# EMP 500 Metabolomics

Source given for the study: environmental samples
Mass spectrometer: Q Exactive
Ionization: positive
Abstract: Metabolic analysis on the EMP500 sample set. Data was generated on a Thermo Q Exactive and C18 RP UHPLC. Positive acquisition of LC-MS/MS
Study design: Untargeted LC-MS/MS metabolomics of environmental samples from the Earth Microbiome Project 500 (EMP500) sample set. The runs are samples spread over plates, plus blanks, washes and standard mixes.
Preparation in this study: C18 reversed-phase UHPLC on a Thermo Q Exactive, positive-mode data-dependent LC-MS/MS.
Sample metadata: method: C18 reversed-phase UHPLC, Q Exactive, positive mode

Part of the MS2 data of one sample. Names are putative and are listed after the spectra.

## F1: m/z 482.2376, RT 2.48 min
89.060 7 C4H9O2+
91.054 7 C7H7+
93.070 7 C7H9+
97.065 6 C6H9O+
101.071 6
109.101 18 C8H13+
130.050 6 C5H8NO3+
131.086 6 C10H11+
143.086 19 C11H11+
145.064 29 C10H9O+
155.086 6 C12H11+
157.101 6 C12H13+
159.081 6 C11H11O+
161.096 23 C11H13O+
171.080 26 C12H11O+
189.091 8 C12H13O2+
276.124 18 C15H18NO4+
286.107 7
304.117 18 C16H18NO5+
446.217 100 C24H32NO7+ (2 H2O lost)
447.220 9
464.230 22 C24H34NO8+ (H2O lost)
## F2: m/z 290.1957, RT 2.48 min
95.049 5 C6H7O+
107.086 7 C8H11+
109.065 3
111.080 18 C7H11O+
149.096 3
153.091 17 C9H13O2+
169.086 70
185.117 20 C10H17O3+
195.102 100 C11H15O3+ (C3H13NO2 lost)
227.128 81 C12H19O4+ (C2H9NO lost)
245.070 9
## F3: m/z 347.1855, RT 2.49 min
81.070 54 C6H9+
93.070 31 C7H9+
105.070 23 C8H9+
131.086 29 C10H11+
143.086 40 C11H11+
145.065 40 C10H9O+
145.101 28 C11H13+
157.101 23 C12H13+
169.101 30 C13H13+
171.081 30 C12H11O+
181.101 34 C14H13+
183.117 23 C14H15+
189.091 35 C12H13O2+
195.117 35 C15H15+
237.164 44 C18H21+
255.174 30 C18H23O+ (C2H4O4 lost)
265.159 51 C19H21O+ (CH6O4 lost)
283.169 100 C19H23O2+ (CH2O2 + H2O lost)
301.179 69 C19H25O3+ (CH2O2 lost)
311.164 43 C20H23O3+ (2 H2O lost)
329.175 69 C20H25O4+ (H2O lost)
347.185 24 precursor
## F4: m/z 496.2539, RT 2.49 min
84.045 10 C4H6NO+
87.044 8 C4H7O2+
109.101 5 C8H13+
130.050 8 C5H8NO3+
131.085 7 C10H11+
132.081 6 C9H10N+
133.101 7 C10H13+
135.080 6 C9H11O+
143.086 14 C11H11+
145.065 18 C10H9O+
147.065 6 C6H11O4+
148.061 7 C5H10NO4+
161.096 21 C11H13O+
171.080 20 C12H11O+
189.091 10 C12H13O2+
267.173 5 C19H23O+
290.137 9 C16H20NO4+
318.133 6 C17H20NO5+
442.222 6 C25H32NO6+ (3 H2O lost)
460.233 100 C25H34NO7+ (2 H2O lost)
461.236 15
478.244 24 C25H36NO8+ (H2O lost)
## F5: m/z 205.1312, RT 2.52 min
113.964 5
131.086 4 C10H11+ (H7N2NaO lost)
145.102 2
147.117 4
178.120 74 C9H17NNaO+ (HCN lost)
196.131 3
205.131 100 precursor
## F6: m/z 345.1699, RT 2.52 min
85.065 26 C5H9O+
143.086 11 C11H11+
171.081 10 C12H11O+
181.101 10 C14H13+
193.101 9 C15H13+
195.117 14 C15H15+
197.096 11 C14H13O+
205.102 10
211.112 14 C15H15O+
213.127 17 C15H17O+
223.112 56 C16H15O+
239.107 10 C16H15O2+
239.143 15 C17H19O+
241.122 13 C16H17O2+
253.159 10 C18H21O+ (C2H4O4 lost)
263.143 32 C19H19O+ (CH6O4 lost)
281.153 100 C19H21O2+ (CH2O2 + H2O lost)
282.157 12
299.164 24 C19H23O3+ (CH2O2 lost)
309.148 16 C20H21O3+ (2 H2O lost)
327.159 17 C20H23O4+ (H2O lost)
345.170 11 precursor
## F7: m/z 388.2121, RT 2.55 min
69.070 8 C5H9+
81.070 3 C6H9+
89.060 4
93.070 3 C7H9+
95.086 5 C7H11+
105.070 4 C8H9+
107.086 7 C8H11+
109.101 4 C8H13+
119.085 3 C9H11+
131.086 4 C10H11+
135.081 3 C9H11O+
143.086 5 C11H11+
145.065 4 C10H9O+
145.101 4 C11H13+
157.101 3 C12H13+
171.081 4 C12H11O+
185.132 3 C14H17+
218.118 5 C13H16NO2+
246.113 5 C14H16NO3+
369.168 6
370.202 3 C22H28NO4+ (H2O lost)
388.212 100 precursor
## F8: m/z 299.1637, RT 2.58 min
69.070 55 C5H9+
81.070 37 C6H9+
87.044 34 C4H7O2+
89.060 31
95.086 44 C7H11+
105.070 38 C8H9+
107.085 29 C8H11+
109.101 34 C8H13+
119.085 29 C9H11+
125.096 31 C8H13O+
131.085 51 C10H11+
143.086 36 C11H11+
145.101 46 C11H13+
147.080 32 C10H11O+
169.101 39 C13H13+
175.075 30 C11H11O2+
183.116 43 C14H15+
231.101 45 C14H15O3+ (C5H8 lost)
235.149 30 C18H19+ (CH2O2 + H2O lost)
253.158 72 C18H21O+ (CH2O2 lost)
281.153 89 C19H21O2+ (H2O lost)
299.164 100 precursor
## F9: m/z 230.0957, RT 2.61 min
60.081 32 C3H10N+ protonated trimethylamine
100.022 3 C4H6NS+
127.032 100 C5H7N2S+
186.106 50 C8H16N3S+ (CO2 lost)
230.096 18 precursor
## F10: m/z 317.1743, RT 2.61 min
123.080 76 C8H11O+
125.096 40 C8H13O+
129.070 79 C10H9+
131.086 73 C10H11+
147.080 37 C10H11O+
157.065 83 C11H9O+
169.101 45 C13H13+
175.075 54 C11H11O2+
183.117 29 C14H15+
189.127 22 C13H17O+
195.117 22 C15H15+
197.132 28 C15H17+
211.148 40 C16H19+
213.127 50 C15H17O+
223.112 37 C16H15O+ (C3H10O3 lost)
225.164 28 C17H21+ (C2H4O4 lost)
239.143 77 C17H19O+ (C2H6O3 lost)
241.122 21 C16H17O2+ (C3H8O2 lost)
253.158 100 C18H21O+ (CH2O2 + H2O lost)
271.169 40 C18H23O2+ (CH2O2 lost)
281.153 95 C19H21O2+ (2 H2O lost)
299.164 52 C19H23O3+ (H2O lost)
## F11: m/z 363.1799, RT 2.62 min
81.070 59 C6H9+
95.085 47 C7H11+
105.070 47 C8H9+
131.086 71 C10H11+
143.085 68 C11H11+
145.065 64 C10H9O+
145.101 56 C11H13+
169.101 65 C13H13+
171.081 47 C12H11O+
181.101 55 C14H13+
183.117 50 C14H15+
189.091 53 C12H13O2+
195.117 58 C15H15+
235.148 55 C18H19+
237.164 60 C18H21+
253.159 77 C18H21O+
281.153 100 C19H21O2+ (CH6O4 lost)
299.163 90 C19H23O3+ (CH2O2 + H2O lost)
309.148 75 C20H21O3+ (3 H2O lost)
327.158 73 C20H23O4+ (2 H2O lost)
345.169 78 C20H25O5+ (H2O lost)
363.177 47 precursor
## F12: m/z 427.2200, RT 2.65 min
143.086 4 C11H11+
181.101 9 C14H13+
183.117 5 C14H15+
193.101 4 C15H13+
195.117 5 C15H15+
207.117 5 C16H15+
221.134 4
227.107 5 C15H15O2+
235.148 20 C18H19+
237.164 8 C18H21+
243.149 4 C15H19N2O+
281.153 11 C19H21O2+
283.169 7 C19H23O2+
287.138 12 C16H19N2O3+
324.195 6 C21H26NO2+
368.186 8 C22H26NO4+ (C2H5NO lost)
381.218 5 C23H29N2O3+ (CH2O2 lost)
383.233 27 C23H31N2O3+ (CO2 lost)
384.236 4
409.213 10 C24H29N2O4+ (H2O lost)
410.195 11 C24H28NO5+ (NH3 lost)
427.222 100 precursor
## F13: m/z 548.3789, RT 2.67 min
58.066 24 C3H8N+
67.055 4 C5H7+
70.066 4 C4H8N+
81.070 4 C6H9+
89.060 7 C4H9O2+
95.086 4 C7H11+
100.112 15 C6H14N+
109.101 8 C8H13+
127.033 4
143.085 4 C11H11+
144.102 11 C7H14NO2+
162.113 4 C7H16NO3+
223.124 4
236.149 40 C10H22NO5+
390.248 36 C19H36NO7+
430.280 12 C22H40NO7+
445.256 10
446.274 8 C22H40NO8+
494.348 4 C28H48NO6+ (3 H2O lost)
512.357 30 C28H50NO7+ (2 H2O lost)
530.370 24 C28H52NO8+ (H2O lost)
548.380 100 precursor
## F14: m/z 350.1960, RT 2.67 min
81.070 20 C6H9+
105.070 14 C8H9+
119.086 15 C9H11+
129.070 15 C10H9+
131.086 27 C10H11+
133.101 18 C10H13+
143.086 35 C11H11+
145.101 100 C11H13+
155.085 22 C12H11+
157.101 18 C12H13+
169.101 14 C13H13+
173.096 85 C12H13O+
181.101 19 C14H13+
183.117 31 C14H15+
193.101 20
199.148 16 C15H19+
209.133 24 C16H17+
211.111 24
227.143 30 C16H19O+
269.153 34 C18H21O2+ (CH7NO3 lost)
297.147 14 C19H21O3+ (2 H2O + NH3 lost)
315.159 21 C19H23O4+ (H2O + NH3 lost)
## F15: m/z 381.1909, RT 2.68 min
95.086 69 C7H11+
125.096 26 C8H13O+
131.086 28 C10H11+
143.086 20 C11H11+
145.101 21 C11H13+
147.081 18 C10H11O+
159.080 23 C11H11O+
169.101 19 C13H13+
175.075 20 C11H11O2+
177.091 23 C11H13O2+
205.086 20 C12H13O3+
207.101 23 C12H15O3+
253.158 25 C18H21O+
263.143 21 C19H19O+
271.169 32 C18H23O2+
281.153 57 C19H21O2+
283.170 18 C19H23O2+ (CH6O5 lost)
299.164 100 C19H23O3+ (CH6O4 lost)
309.148 21 C20H21O3+ (H8O4 lost)
317.174 23 C19H25O4+ (CH2O2 + H2O lost)
327.159 45 C20H23O4+ (3 H2O lost)
345.170 45 C20H25O5+ (2 H2O lost)
## F16: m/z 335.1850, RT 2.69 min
81.070 12 C6H9+
95.086 62 C7H11+
105.070 7 C8H9+
109.101 13 C8H13+
131.086 11 C10H11+
143.085 7 C11H11+
145.101 9 C11H13+
147.080 8 C10H11O+
175.075 24 C11H11O2+
189.091 6 C12H13O2+
205.086 17 C12H13O3+
225.164 9 C17H21+
231.101 9 C14H15O3+
243.174 16 C17H23O+ (C2H4O4 lost)
253.159 18 C18H21O+ (CH6O4 lost)
271.169 53 C18H23O2+ (CH2O2 + H2O lost)
281.153 9 C19H21O2+ (3 H2O lost)
289.179 37 C18H25O3+ (CH2O2 lost)
299.164 100 C19H23O3+ (2 H2O lost)
300.167 10
317.175 35 C19H25O4+ (H2O lost)
335.185 53 precursor
## F17: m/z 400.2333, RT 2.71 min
81.070 8 C6H9+
107.086 8 C8H11+
109.101 7 C8H13+
119.086 12 C9H11+
123.081 8 C8H11O+
125.096 100 C8H13O+
131.086 44 C10H11+
143.086 8 C11H11+
147.081 8 C10H11O+
159.081 43 C11H11O+
181.101 9 C14H13+
237.164 15 C18H21+
255.174 18 C18H23O+
265.159 19 C19H21O+
267.174 10 C19H23O+
283.169 40 C19H23O2+
285.185 8 C19H25O2+
301.179 16 C19H25O3+ (CH9NO4 lost)
311.163 33 C20H23O3+ (H11NO4 lost)
329.175 56 C20H25O4+ (H9NO3 lost)
347.186 44 C20H27O5+ (2 H2O + NH3 lost)
369.170 8
## F18: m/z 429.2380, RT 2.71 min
171.104 7
172.112 8 C12H14N+
182.096 4 C13H12N+
184.112 17 C13H14N+
198.128 4 C14H16N+
224.107 4 C15H14NO+
228.102 12 C14H14NO2+
241.134 4 C15H17N2O+
243.149 11 C15H19N2O+
269.128 3
270.112 18 C16H16NO3+
287.139 100 C16H19N2O3+
288.144 9
289.155 4
411.229 4
412.254 3
429.240 18 precursor
## F19: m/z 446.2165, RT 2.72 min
83.049 9 C5H7O+
95.085 9 C7H11+
246.076 15 C13H12NO4+
248.092 19 C13H14NO4+
260.091 22 C14H14NO4+
274.107 17 C15H16NO4+
276.123 12 C15H18NO4+
286.107 20 C16H16NO4+
288.122 33 C16H18NO4+
289.130 31 C16H19NO4+•
290.138 10 C16H20NO4+
300.123 34 C17H18NO4+
304.116 26 C16H18NO5+
326.138 11 C19H20NO4+
344.150 11 C19H22NO5+
372.145 19 C20H22NO6+ (C4H10O lost)
382.201 17 C23H28NO4+ (CH2O2 + H2O lost)
390.155 27 C20H24NO7+ (C4H8 lost)
400.212 17 C23H30NO5+ (CH2O2 lost)
428.207 100 C24H30NO6+ (H2O lost)
429.209 13
446.216 62 precursor
## F20: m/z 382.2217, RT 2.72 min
58.066 84
69.070 24 C5H9+
81.070 17 C6H9+
95.086 18 C7H11+
131.086 26 C10H11+
143.086 19 C11H11+
145.101 40 C11H13+
169.101 16 C13H13+
173.096 14 C12H13O+
181.101 20 C14H13+
183.117 15 C14H15+
195.117 17 C15H15+
237.164 28 C18H21+
247.148 18 C19H19+
255.174 45 C18H23O+
265.159 44 C19H21O+
283.169 100 C19H23O2+ (CH9NO4 lost)
284.173 15
301.180 15 C19H25O3+ (CH7NO3 lost)
311.164 31 C20H23O3+ (H9NO3 lost)
329.174 65 C20H25O4+ (2 H2O + NH3 lost)
347.185 15 C20H27O5+ (H2O + NH3 lost)

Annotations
F1 (482.2376): The ion is best explained as C24H36NO9+.
F2 (290.1957): C14H28NO5+; most likely C14H24O5 as [M+NH4]+. No structure assigned.
F3 (347.1855): The ion is C20H27O5+.
F4 (496.2539): The ion is C25H38NO9+.
F5 (205.1312): The ion is C10H18N2NaO+.
F6 (345.1699): The ion is C20H25O5+.
F7 (388.2121): The ion is C22H30NO5+. (p = 0.94)
F8 (299.1637): The ion is C19H23O3+. (p = 0.99) May be an in-source fragment of F6.
F9 (230.0957): [M+H]+, C9H15N3O2S, C[N+](C)(C)C(Cc1c[nH]c(=S)[nH]1)C(=O)[O-], Ergothioneine [level 2]
F10 (317.1743): The ion is C19H25O4+.
F11 (363.1799): C20H27O6+; most likely C20H26O6 as [M+H]+. No structure assigned. (p = 0.84)
F12 (427.2200): The ion is C24H31N2O5+. (p = 0.97)
F13 (548.3789): C28H54NO9+; most likely C28H53NO9 as [M+H]+. No structure assigned.
F14 (350.1960): C19H28NO5+; most likely C19H24O5 as [M+NH4]+. No structure assigned. (p = 0.99)
F15 (381.1909): C20H29O7+; most likely C20H28O7 as [M+H]+. No structure assigned. (p = 0.96)
F16 (335.1850): The ion is C19H27O5+.
F17 (400.2333): C20H34NO7+; most likely C20H30O7 as [M+NH4]+. No structure assigned.
F18 (429.2380): The ion is C24H33N2O5+. (p = 0.99)
F19 (446.2165): C24H32NO7+; most likely C24H31NO7 as [M+H]+. No structure assigned.
F20 (382.2217): The ion is C20H32NO6+.
